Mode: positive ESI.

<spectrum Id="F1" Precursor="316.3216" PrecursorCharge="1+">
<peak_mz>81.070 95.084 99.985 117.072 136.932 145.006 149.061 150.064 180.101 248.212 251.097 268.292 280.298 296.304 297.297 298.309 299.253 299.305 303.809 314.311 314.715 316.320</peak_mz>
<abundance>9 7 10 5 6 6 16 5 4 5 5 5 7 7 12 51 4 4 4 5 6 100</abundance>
<assignment>"C6H9+" "C7H11+" "" "" "" "" "" "" "" "" "" "" "C19H38N+ (2 H2O lost)" "" "" "C19H40NO+ (H2O lost)" "" "" "" "" "" "C19H42NO2+ precursor"</assignment>
</spectrum>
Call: The ion is C19H42NO2+. (p = 0.93). Retention 5.8 min.

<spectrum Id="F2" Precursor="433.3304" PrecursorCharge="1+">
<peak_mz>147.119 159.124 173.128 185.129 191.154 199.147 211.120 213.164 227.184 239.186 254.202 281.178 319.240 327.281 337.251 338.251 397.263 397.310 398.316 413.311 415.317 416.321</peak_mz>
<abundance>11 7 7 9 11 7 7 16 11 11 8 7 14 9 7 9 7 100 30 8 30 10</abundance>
<assignment>"" "" "" "" "" "C15H19+" "" "C16H21+" "" "" "" "" "C24H31+ (C3H14O4 lost)" "" "C24H33O+ (C3H12O3 lost)" "" "" "C27H41O2+ (2 H2O lost)" "" "" "C27H43O3+ (H2O lost)" ""</assignment>
</spectrum>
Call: The ion is C27H45O4+. Likely class: Steroids and steroid derivatives. (p = 0.97). Retention 5.8 min.

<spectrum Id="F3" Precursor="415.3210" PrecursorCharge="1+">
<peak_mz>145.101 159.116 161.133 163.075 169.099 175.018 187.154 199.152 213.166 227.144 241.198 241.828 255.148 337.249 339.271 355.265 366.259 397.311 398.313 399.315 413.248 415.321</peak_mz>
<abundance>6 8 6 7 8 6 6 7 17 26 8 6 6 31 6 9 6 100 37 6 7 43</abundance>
<assignment>"C11H13+" "C12H15+" "C12H17+" "C10H11O2+" "" "" "" "" "" "C16H19O+ (C11H24O2 lost)" "" "" "" "" "" "C24H35O2+ (C3H8O lost)" "" "C27H41O2+ (H2O lost)" "" "" "" "C27H43O3+ precursor"</assignment>
</spectrum>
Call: The ion is C27H43O3+. Likely class: Steroids and steroid derivatives. (p = 0.99). Retention 5.8 min.

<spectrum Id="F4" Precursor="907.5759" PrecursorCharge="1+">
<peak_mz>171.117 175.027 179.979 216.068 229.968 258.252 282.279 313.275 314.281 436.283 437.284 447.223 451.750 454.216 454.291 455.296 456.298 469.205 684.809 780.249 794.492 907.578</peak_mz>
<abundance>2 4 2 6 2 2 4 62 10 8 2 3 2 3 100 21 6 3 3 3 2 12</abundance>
<assignment>"" "" "" "" "" "" "C18H36NO+" "" "" "" "" "" "" "" "C21H45NO7P+" "" "" "" "" "" "" "C42H89N2O14P2+ precursor"</assignment>
</spectrum>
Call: The ion is C42H89N2O14P2+. (p = 1.00). Retention 5.9 min.

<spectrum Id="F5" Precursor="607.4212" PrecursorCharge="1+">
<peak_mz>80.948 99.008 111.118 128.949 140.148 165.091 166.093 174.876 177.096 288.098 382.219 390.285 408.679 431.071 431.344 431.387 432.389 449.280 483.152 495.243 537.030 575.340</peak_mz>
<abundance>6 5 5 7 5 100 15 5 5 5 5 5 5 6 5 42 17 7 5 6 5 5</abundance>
<assignment>"" "C4H3O3+" "" "" "" "C10H13O2+" "" "" "" "" "" "" "" "" "" "C29H51O2+ (C6H8O6 lost)" "" "" "" "" "" ""</assignment>
</spectrum>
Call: The ion is C35H59O8+. (p = 0.90). Retention 6.9 min.

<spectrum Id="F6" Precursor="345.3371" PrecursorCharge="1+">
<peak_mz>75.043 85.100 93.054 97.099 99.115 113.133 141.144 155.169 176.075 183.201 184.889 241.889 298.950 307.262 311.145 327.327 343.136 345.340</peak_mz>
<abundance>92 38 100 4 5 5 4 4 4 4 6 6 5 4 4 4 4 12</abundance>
<assignment>"C3H7O2+" "C6H13+" "C3H9O3+" "" "" "C8H17+" "" "" "" "" "" "" "" "" "" "C21H43O2+ (H2O lost)" "" "C21H45O3+ precursor"</assignment>
</spectrum>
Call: [M+H]+ of MG O-18:0, C21H44O3. (p = 0.96). Retention 8.0 min.

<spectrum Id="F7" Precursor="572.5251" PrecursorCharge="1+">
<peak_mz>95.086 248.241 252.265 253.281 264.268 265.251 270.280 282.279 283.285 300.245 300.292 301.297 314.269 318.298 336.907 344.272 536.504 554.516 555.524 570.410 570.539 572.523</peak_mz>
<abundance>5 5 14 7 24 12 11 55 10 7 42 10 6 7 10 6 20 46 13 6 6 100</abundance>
<assignment>"C7H11+" "" "" "" "C18H34N+" "C18H33O+" "C17H36NO+" "C18H36NO+" "" "" "" "" "C18H36NO3+" "C18H40NO3+" "" "" "C34H66NO3+ (2 H2O lost)" "C34H68NO4+ (H2O lost)" "" "" "" "C34H70NO5+ precursor"</assignment>
</spectrum>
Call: Likely formula C34H69NO5 ([M+H]+, ion C34H70NO5+). (p = 0.94). Retention 9.1 min.

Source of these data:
Organism: Homo sapiens
Mass spectrometer: impact
Extract: ethanol-water (9:1)
Clinical group: healthy
Material: feces
Time: day 12
Method: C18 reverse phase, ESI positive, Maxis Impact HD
Title: Malawi Legume Study
